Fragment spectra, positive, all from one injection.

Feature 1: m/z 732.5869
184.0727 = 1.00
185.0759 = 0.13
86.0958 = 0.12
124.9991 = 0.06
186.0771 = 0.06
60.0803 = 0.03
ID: [M+H]+ of PC O-33:1, C41H82NO7P (rule-based lipid annotation). tR 16.7 min.
Annotated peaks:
- 86.0958 C5H12N+
- 124.9991 C2H6O4P+
- 184.0727 C5H15NO4P+

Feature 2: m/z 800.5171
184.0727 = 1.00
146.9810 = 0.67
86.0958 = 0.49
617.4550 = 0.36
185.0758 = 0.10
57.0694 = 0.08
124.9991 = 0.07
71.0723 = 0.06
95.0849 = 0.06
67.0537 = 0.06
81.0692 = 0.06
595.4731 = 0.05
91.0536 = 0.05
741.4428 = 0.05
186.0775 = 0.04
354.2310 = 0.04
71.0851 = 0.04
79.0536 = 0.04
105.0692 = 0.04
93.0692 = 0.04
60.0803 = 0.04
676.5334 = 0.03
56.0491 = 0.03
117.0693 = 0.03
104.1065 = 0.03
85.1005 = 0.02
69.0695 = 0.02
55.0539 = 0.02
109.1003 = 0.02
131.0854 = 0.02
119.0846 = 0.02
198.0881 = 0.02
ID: Ion formula C44H76NNaO8P+; adduct and structure open. Likely class: Glycerophospholipids. tR 16.3 min.
Annotated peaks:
- 57.0694 C4H9+
- 67.0537 C5H7+
- 71.0851 C5H11+
- 79.0536 C6H7+
- 81.0692 C6H9+
- 86.0958 C5H12N+
- 91.0536 C7H7+
- 95.0849 C7H11+
- 146.9810 C2H5NaO4P+
- 741.4428 C41H67NaO8P+ loss of C3H9N

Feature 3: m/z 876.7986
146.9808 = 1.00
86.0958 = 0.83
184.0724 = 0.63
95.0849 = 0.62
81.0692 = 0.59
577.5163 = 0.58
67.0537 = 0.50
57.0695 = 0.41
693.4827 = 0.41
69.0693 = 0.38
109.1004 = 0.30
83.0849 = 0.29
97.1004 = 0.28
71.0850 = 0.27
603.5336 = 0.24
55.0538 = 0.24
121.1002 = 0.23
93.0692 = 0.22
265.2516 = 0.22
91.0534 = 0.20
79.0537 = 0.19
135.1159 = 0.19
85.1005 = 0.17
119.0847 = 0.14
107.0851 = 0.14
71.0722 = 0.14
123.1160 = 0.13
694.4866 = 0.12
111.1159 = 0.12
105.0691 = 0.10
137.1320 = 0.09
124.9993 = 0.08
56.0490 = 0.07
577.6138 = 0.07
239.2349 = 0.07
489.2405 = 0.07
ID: Formula only (level 4): ion C55H106NO6+; adduct uncertain. tR 16.8 min.
Annotated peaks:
- 55.0538 C4H7+
- 56.0490 C3H6N+
- 57.0695 C4H9+
- 67.0537 C5H7+
- 69.0693 C5H9+
- 71.0850 C5H11+
- 79.0537 C6H7+
- 81.0692 C6H9+
- 83.0849 C6H11+
- 85.1005 C6H13+
- 86.0958 C5H12N+
- 91.0534 C7H7+
- 93.0692 C7H9+
- 95.0849 C7H11+
- 97.1004 C7H13+
- 105.0691 C8H9+
- 107.0851 C8H11+
- 109.1004 C8H13+
- 111.1159 C8H15+
- 119.0847 C9H11+
- 121.1002 C9H13+
- 123.1160 C9H15+
- 135.1159 C10H15+
- 137.1320 C10H17+
- 184.0724 C9H12O4+•
- 239.2349 C16H31O+
- 265.2516 C18H33O+
- 577.5163 C37H69O4+

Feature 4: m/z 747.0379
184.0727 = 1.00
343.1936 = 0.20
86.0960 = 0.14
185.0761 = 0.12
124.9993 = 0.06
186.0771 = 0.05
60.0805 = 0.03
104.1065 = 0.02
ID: No annotation. tR 17.2 min.

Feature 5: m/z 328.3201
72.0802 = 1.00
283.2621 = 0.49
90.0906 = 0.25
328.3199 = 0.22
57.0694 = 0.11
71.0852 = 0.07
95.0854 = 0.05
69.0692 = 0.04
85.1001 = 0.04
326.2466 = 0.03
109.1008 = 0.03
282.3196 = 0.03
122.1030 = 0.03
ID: Level 3: related to the [M+H]+ ion of GABA-C16:0, CCCCCCCCCCCCCCCC(=O)NCCCC(=O)O, with +H2 -O (-13.9793 Da). That gives C20H41NO2 ([M+H]+). The formula is firmer than the structure. tR 18.8 min.
Annotated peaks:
- 57.0694 C4H9+
- 69.0692 C5H9+
- 71.0852 C5H11+
- 72.0802 C4H10N+
- 85.1001 C6H13+
- 90.0906 C4H12NO+
- 95.0854 C7H11+
- 109.1008 C8H13+
- 328.3199 C20H42NO2+ (precursor)

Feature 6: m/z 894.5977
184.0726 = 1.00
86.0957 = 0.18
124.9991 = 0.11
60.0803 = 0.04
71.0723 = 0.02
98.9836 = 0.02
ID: Level 4: C53H85NO8P+. tR 16.7 min.
Annotated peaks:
- 60.0803 C3H10N+
- 86.0957 C5H12N+
- 124.9991 C2H6O4P+
- 184.0726 C5H15NO4P+

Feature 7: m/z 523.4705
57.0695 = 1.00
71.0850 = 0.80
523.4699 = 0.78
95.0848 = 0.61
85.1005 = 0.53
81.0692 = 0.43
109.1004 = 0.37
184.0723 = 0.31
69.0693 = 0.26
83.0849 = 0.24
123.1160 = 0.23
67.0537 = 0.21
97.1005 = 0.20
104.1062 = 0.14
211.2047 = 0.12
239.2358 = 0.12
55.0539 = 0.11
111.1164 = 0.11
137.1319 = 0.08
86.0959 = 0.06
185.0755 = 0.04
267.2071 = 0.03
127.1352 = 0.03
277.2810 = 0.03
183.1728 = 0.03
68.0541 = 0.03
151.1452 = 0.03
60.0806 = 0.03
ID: Best formula C33H62O4 as [M+H]+; not identified further. tR 16.5 min.
Annotated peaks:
- 55.0539 C4H7+
- 57.0695 C4H9+
- 67.0537 C5H7+
- 69.0693 C5H9+
- 71.0850 C5H11+
- 81.0692 C6H9+
- 83.0849 C6H11+
- 85.1005 C6H13+
- 95.0848 C7H11+
- 97.1005 C7H13+
- 109.1004 C8H13+
- 111.1164 C8H15+
- 123.1160 C9H15+
- 137.1319 C10H17+
- 211.2047 C14H27O+
- 239.2358 C16H31O+
- 523.4699 C33H63O4+ (precursor)

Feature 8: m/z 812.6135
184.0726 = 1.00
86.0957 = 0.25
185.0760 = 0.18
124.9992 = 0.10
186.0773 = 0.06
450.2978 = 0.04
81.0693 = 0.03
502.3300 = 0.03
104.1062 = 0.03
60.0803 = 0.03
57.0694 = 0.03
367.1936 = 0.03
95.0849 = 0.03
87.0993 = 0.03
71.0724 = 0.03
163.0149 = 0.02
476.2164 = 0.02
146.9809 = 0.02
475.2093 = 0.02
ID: [M+H]+ of PC 38:3, C46H86NO8P. tR 16.6 min.
Annotated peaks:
- 86.0957 C5H12N+
- 124.9992 C2H6O4P+
- 184.0726 C5H15NO4P+

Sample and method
Organism: Homo sapiens
MS platform: Orbitrap Fusion Lumos
Study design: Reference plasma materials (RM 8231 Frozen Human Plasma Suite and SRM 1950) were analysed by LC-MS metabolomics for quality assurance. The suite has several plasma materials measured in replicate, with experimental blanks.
Method: C18 HSS T3, positive mode
Extract: cold ethanol protein precipitation
Material: plasma (NIST RM 8231 suite)
Group: suite 2 material C
Dataset: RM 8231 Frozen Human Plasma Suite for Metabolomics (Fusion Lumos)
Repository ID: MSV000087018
